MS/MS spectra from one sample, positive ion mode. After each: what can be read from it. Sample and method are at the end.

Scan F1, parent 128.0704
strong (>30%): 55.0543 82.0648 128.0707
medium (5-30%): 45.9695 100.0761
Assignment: Composition C6H10NO2+; not identified further. Elutes at 16.6 min. Collision energy 50.
Candidates, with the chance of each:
  O=C(O)C1=NCCCC1 as [M+H]+ (0.31)
  Isoguvacine, O=C(O)C1=CCNCC1 as [M+H]+ (0.07)
  O=C(O)C1CCC(O)CN1 as [M+H-H2O]+ (0.04)
  4-Methylene-proline, C=C1CNC(C(=O)O)C1 as [M+H]+ (0.04)
  none of these (0.54)
Peak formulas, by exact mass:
  55.0543 = C4H7+ loss of C2H3NO2
  82.0648 = C5H8N+ loss of CH2O2
  100.0761 = C5H10NO+ loss of CO
  128.0707 = C6H10NO2+ (precursor)

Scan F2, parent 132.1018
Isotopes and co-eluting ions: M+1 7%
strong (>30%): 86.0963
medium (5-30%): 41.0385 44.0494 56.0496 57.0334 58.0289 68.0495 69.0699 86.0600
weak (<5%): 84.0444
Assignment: Level 3: C6H13NO2 | [M+H]+ | Leucine or isomer | CC(C)CC(N)C(=O)O Could also be Norleucine (CCCCC(N)C(=O)O). Elutes at 16.6 min. Collision energy 50.
Peak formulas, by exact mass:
  41.0385 = C3H5+ loss of C3H9NO2
  44.0494 = C2H6N+ loss of C4H8O2
  69.0699 = C5H9+ loss of CH5NO2
  86.0963 = C5H12N+ loss of CH2O2

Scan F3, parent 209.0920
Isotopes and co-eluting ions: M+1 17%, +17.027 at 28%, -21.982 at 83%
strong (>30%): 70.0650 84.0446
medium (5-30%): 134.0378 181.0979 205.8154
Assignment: Composition C10H13N2O3+; not identified further. Elutes at 16.6 min. Collision energy 50.
Candidates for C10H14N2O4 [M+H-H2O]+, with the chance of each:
  PyroGlu-Pro, O=C1CCC(C(=O)N2CCCC2C(=O)O)N1 (0.15)
  none of these (0.85)
Peak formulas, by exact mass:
  70.0650 = C4H8N+ loss of C6H5NO3
  84.0446 = C4H6NO+ loss of C6H7NO2
  181.0979 = C9H13N2O2+ loss of CO

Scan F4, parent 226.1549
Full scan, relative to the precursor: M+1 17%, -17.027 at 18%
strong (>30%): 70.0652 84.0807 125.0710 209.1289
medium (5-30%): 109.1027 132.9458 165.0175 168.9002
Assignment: Likely formula C11H19N3O2 ([M+H]+, ion C11H20N3O2+). Elutes at 16.6 min. Collision energy 50.
Candidates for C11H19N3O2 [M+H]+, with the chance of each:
  NCCCCC1NC(=O)C2CCCN2C1=O (0.30)
  none of these (0.70)
Peak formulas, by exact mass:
  70.0652 = C4H8N+ loss of C7H12N2O2
  84.0807 = C5H10N+ loss of C6H10N2O2
  125.0710 = C6H9N2O+ loss of C5H11NO
  209.1289 = C11H17N2O2+ loss of NH3

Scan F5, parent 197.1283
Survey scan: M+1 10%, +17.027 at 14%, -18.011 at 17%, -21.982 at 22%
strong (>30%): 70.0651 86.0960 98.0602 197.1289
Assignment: Composition C10H17N2O2+; not identified further. May be an in-source fragment. Elutes at 16.6 min. Collision energy 50.
Peak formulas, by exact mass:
  70.0651 = C4H8N+ loss of C6H9NO2
  86.0960 = C5H12N+ loss of C5H5NO2
  98.0602 = C5H8NO+ loss of C5H9NO
  197.1289 = C10H17N2O2+ (precursor)

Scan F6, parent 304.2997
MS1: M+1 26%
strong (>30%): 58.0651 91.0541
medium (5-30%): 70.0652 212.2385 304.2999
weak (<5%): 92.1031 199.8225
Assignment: Benzododecinium, CCCCCCCCCCCC[N+](C)(C)Cc1ccccc1 or a close isomer (C21H38N, [M]+). Class: Benzene and substituted derivatives. Elutes at 16.6 min. Collision energy 50.
Candidates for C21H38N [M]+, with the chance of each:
  Benzododecinium, CCCCCCCCCCCC[N+](C)(C)Cc1ccccc1 (0.97)
  none of these (0.03)
Peak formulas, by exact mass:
  58.0651 = C3H8N+
  70.0652 = C4H8N+
  91.0541 = C7H7+
  304.2999 = C21H38N+ (precursor)

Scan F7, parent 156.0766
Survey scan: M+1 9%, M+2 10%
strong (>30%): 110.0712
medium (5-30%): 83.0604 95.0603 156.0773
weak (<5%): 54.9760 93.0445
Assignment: Composition C6H10N3O2+; not identified further. Class: Carboxylic acids and derivatives. May be an in-source fragment. Elutes at 16.6 min. Collision energy 50.
Peak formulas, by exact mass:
  83.0604 = C4H7N2+ loss of C2H3NO2
  93.0445 = C5H5N2+ loss of CH5NO2
  95.0603 = C5H7N2+ loss of CH3NO2
  110.0712 = C5H8N3+ loss of CH2O2
  156.0773 = C6H10N3O2+ (precursor)

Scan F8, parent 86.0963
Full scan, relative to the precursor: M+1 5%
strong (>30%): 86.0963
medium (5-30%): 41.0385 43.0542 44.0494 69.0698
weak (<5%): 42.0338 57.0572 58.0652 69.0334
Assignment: Composition C5H12N+; not identified further. Elutes at 16.6 min. Collision energy 50.
Peak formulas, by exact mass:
  41.0385 = C3H5+ loss of C2H7N
  43.0542 = C3H7+ loss of C2H5N
  44.0494 = C2H6N+ loss of C3H6
  69.0698 = C5H9+ loss of NH3
  86.0963 = C5H12N+ (precursor)

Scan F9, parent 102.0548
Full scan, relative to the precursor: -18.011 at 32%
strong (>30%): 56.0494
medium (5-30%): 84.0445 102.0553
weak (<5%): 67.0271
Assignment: Composition C4H8NO2+; not identified further. May be an in-source fragment. Elutes at 16.6 min. Collision energy 50.
Peak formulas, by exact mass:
  56.0494 = C3H6N+ loss of CH2O2
  84.0445 = C4H6NO+ loss of H2O
  102.0553 = C4H8NO2+ (precursor)

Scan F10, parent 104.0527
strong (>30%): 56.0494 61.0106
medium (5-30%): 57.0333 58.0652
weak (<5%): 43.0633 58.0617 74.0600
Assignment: Composition C4H10NS+; not identified further. May be an in-source fragment. Elutes at 16.6 min. Collision energy 50.
Peak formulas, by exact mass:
  56.0494 = C3H6N+ loss of CH4S
  58.0652 = C3H8N+ loss of CH2S
  61.0106 = C2H5S+ loss of C2H5N

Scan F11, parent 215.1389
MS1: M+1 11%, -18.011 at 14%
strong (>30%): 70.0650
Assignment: Likely formula C10H18N2O3 ([M+H]+, ion C10H19N2O3+). Elutes at 16.7 min. Collision energy 50.
Candidates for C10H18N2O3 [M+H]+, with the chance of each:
  H-Pro-Val-OH, CC(C)C(NC(=O)C1CCCN1)C(=O)O (0.41)
  none of these (0.59)
Peak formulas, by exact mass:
  70.0650 = C4H8N+ loss of C6H11NO3

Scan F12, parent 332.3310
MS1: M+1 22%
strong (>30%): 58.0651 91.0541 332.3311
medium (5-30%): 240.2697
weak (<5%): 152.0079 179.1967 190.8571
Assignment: Benzyl-dimethyl-tetradecylammonium, CCCCCCCCCCCCCC[N+](C)(C)Cc1ccccc1 or a close isomer (C23H42N, [M]+). Class: Benzene and substituted derivatives. Elutes at 16.6 min. Collision energy 50.
Candidates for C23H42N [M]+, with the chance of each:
  Benzyl-dimethyl-tetradecylammonium, CCCCCCCCCCCCCC[N+](C)(C)Cc1ccccc1 (0.96)
  none of these (0.04)
Peak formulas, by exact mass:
  58.0651 = C3H8N+
  91.0541 = C7H7+
  332.3311 = C23H42N+ (precursor)

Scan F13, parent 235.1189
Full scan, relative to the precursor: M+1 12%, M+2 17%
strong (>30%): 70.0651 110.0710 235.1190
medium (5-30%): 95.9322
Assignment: Cyclo(his-pro), O=C1C(Cc2cnc[nH]2)N=C(O)C2CCCN12; C11H14N4O2, [M+H]+. No standard was run. Elutes at 16.6 min. Collision energy 50.
Candidates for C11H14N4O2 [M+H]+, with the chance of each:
  Cyclo(his-pro), O=C1C(Cc2cnc[nH]2)N=C(O)C2CCCN12 (0.96)
  none of these (0.04)
Peak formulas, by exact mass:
  70.0651 = C4H8N+ pyrrolinium (proline/pyrrolidine immonium)
  110.0710 = C5H8N3+ histidine immonium
  235.1190 = C11H15N4O2+ (precursor)

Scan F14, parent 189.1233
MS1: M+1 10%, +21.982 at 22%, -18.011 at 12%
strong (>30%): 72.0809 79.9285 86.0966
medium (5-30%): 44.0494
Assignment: Likely formula C8H16N2O3 ([M+H]+, ion C8H17N2O3+). Elutes at 16.6 min. Collision energy 50.
Peak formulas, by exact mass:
  44.0494 = C2H6N+ loss of C6H11NO3
  72.0809 = C4H10N+ loss of C4H7NO3
  86.0966 = C5H12N+ loss of C3H5NO3

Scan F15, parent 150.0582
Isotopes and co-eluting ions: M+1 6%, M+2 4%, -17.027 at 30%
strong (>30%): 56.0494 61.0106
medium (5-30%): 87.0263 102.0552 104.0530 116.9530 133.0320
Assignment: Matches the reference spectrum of Methionine. Formula C5H11NO2S, ion [M+H]+, structure CSCCC(N)C(=O)O. Elutes at 16.6 min. Collision energy 50.
Peak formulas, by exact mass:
  56.0494 = C3H6N+ loss of C2H6O2S
  61.0106 = C2H5S+ loss of C3H7NO2
  87.0263 = C4H7S+ loss of CH5NO2
  102.0552 = C4H8NO2+ loss of CH4S
  104.0530 = C4H10NS+ loss of CH2O2
  133.0320 = C5H9O2S+ loss of NH3

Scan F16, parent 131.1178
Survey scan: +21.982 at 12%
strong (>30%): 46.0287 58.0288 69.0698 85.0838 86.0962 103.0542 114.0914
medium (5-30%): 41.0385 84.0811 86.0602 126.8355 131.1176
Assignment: Likely formula C6H14N2O ([M+H]+, ion C6H15N2O+). Elutes at 16.6 min. Collision energy 50.
Candidates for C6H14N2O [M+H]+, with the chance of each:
  N-(5-aminopentyl)formamide, NCCCCCNC=O (0.45)
  none of these (0.55)
Peak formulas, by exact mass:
  41.0385 = C3H5+ loss of C3H10N2O
  46.0287 = CH4NO+ loss of C5H11N
  58.0288 = C2H4NO+ loss of C4H11N
  69.0698 = C5H9+ loss of CH6N2O
  84.0811 = C5H10N+ loss of CH5NO
  86.0602 = C4H8NO+ loss of C2H7N
  86.0962 = C5H12N+ loss of CH3NO
  114.0914 = C6H12NO+ loss of NH3
  131.1176 = C6H15N2O+ (precursor)

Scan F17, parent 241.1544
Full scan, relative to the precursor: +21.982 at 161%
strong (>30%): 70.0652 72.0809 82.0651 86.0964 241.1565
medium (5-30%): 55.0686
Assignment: Composition C12H21N2O3+; not identified further. Elutes at 16.6 min. Collision energy 50.
Peak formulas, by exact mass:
  70.0652 = C4H8N+ loss of C8H13NO3
  72.0809 = C4H10N+ loss of C8H11NO3
  82.0651 = C5H8N+ loss of C7H13NO3
  86.0964 = C5H12N+ loss of C7H9NO3
  241.1565 = C12H21N2O3+ (precursor)

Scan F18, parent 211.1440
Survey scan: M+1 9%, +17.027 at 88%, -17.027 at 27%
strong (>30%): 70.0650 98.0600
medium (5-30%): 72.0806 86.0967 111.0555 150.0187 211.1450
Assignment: Composition C11H19N2O2+; not identified further. Elutes at 16.6 min. Collision energy 50.
Peak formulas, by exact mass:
  70.0650 = C4H8N+ loss of C7H11NO2
  72.0806 = C4H10N+ loss of C7H9NO2
  86.0967 = C5H12N+ loss of C6H7NO2
  98.0600 = C5H8NO+ loss of C6H11NO
  111.0555 = C5H7N2O+ loss of C6H12O
  211.1450 = C11H19N2O2+ (precursor)

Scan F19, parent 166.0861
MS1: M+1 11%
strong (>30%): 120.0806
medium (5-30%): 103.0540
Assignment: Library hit: Phenylalanine; C9H11NO2; [M+H]+; c1(CC(N)C(=O)O)ccccc1. Elutes at 16.6 min. Collision energy 50.
Peak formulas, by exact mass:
  103.0540 = C8H7+ loss of CH5NO2
  120.0806 = C8H10N+ loss of CH2O2

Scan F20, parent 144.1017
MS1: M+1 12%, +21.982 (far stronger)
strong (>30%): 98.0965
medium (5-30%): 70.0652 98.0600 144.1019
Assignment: Composition C7H14NO2+; not identified further. Elutes at 16.6 min. Collision energy 50.
Peak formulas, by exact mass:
  70.0652 = C4H8N+ loss of C3H6O2
  98.0600 = C5H8NO+ loss of C2H6O
  98.0965 = C6H12N+ loss of CH2O2
  144.1019 = C7H14NO2+ (precursor)

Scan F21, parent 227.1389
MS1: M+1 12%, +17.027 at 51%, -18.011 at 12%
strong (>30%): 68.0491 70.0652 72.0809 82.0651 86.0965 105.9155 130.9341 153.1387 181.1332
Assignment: Likely formula C11H18N2O3 ([M+H]+, ion C11H19N2O3+). Elutes at 16.6 min. Collision energy 50.
Candidates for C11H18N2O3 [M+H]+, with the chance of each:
  cyclo(L-Leu-L-4-Hyp), CC(C)CC1NC(=O)C2CC(O)CN2C1=O (0.12)
  CC(C)CC1NC(=O)C2C(O)CCN2C1=O (0.10)
  CCC(C)C1NC(=O)C2C(O)CCN2C1=O (0.07)
  CCC(C)C1NC(=O)C2CCC(O)N2C1=O (0.04)
  Staphyloamide A, CCC(C)C1NC(=O)C2(O)CCCN2C1=O (0.04)
  none of these (0.63)
Peak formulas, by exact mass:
  68.0491 = C4H6N+ loss of C7H13NO3
  70.0652 = C4H8N+ loss of C7H11NO3
  72.0809 = C4H10N+ loss of C7H9NO3
  82.0651 = C5H8N+ loss of C6H11NO3
  86.0965 = C5H12N+ loss of C6H7NO3
  153.1387 = C9H17N2+ loss of C2H2O3
  181.1332 = C10H17N2O+ loss of CH2O2

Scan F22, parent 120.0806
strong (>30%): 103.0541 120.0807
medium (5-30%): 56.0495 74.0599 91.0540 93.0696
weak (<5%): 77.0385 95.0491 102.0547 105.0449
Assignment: Composition C8H10N+; not identified further. May be an in-source fragment. Elutes at 16.6 min. Collision energy 50.
Peak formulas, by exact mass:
  56.0495 = C3H6N+ loss of C5H4
  77.0385 = C6H5+ loss of C2H5N
  91.0540 = C7H7+ loss of CH3N
  93.0696 = C7H9+ loss of HCN
  103.0541 = C8H7+ loss of NH3
  120.0807 = C8H10N+ (precursor)

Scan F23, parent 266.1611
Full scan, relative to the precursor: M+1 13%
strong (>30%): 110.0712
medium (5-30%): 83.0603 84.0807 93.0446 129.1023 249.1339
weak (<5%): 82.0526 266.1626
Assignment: Composition C12H20N5O2+; not identified further. Class: Carboxylic acids and derivatives. Elutes at 16.6 min. Collision energy 50.
Peak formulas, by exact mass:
  83.0603 = C4H7N2+ loss of C8H13N3O2
  84.0807 = C5H10N+ loss of C7H10N4O2
  93.0446 = C5H5N2+ loss of C7H15N3O2
  110.0712 = C5H8N3+ loss of C7H12N2O2
  129.1023 = C6H13N2O+ loss of C6H7N3O
  249.1339 = C12H17N4O2+ loss of NH3
  266.1626 = C12H20N5O2+ (precursor)

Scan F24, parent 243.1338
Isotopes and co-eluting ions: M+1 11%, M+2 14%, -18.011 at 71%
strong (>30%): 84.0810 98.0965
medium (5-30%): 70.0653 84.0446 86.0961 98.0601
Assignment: Composition C11H19N2O4+; not identified further. Elutes at 16.6 min. Collision energy 50.
Peak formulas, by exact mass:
  70.0653 = C4H8N+ loss of C7H11NO4
  84.0446 = C4H6NO+ loss of C7H13NO3
  84.0810 = C5H10N+ loss of C6H9NO4
  86.0961 = C5H12N+ loss of C6H7NO4
  98.0601 = C5H8NO+ loss of C6H11NO3
  98.0965 = C6H12N+ loss of C5H7NO4

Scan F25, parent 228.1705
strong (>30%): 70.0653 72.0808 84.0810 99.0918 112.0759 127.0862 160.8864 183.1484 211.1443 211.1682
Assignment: Composition C11H22N3O2+; not identified further. Elutes at 16.7 min. Collision energy 50.
Peak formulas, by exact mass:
  70.0653 = C4H8N+ loss of C7H14N2O2
  72.0808 = C4H10N+ loss of C7H12N2O2
  84.0810 = C5H10N+ loss of C6H12N2O2
  99.0918 = C5H11N2+ loss of C6H11NO2
  112.0759 = C6H10NO+ loss of C5H12N2O
  127.0862 = C6H11N2O+ loss of C5H11NO
  183.1484 = C10H19N2O+ loss of CH3NO
  211.1443 = C11H19N2O2+ loss of NH3

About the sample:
Organism: Escherichia coli
Instrument: Thermo Orbitrap Exploris 240
This injection: strain: clinical isolate; time: 2 h; treatment: untreated growth control; material: culture supernatant; sample source: E coli bacteria medium supernatant; timepoint: 2h
Project: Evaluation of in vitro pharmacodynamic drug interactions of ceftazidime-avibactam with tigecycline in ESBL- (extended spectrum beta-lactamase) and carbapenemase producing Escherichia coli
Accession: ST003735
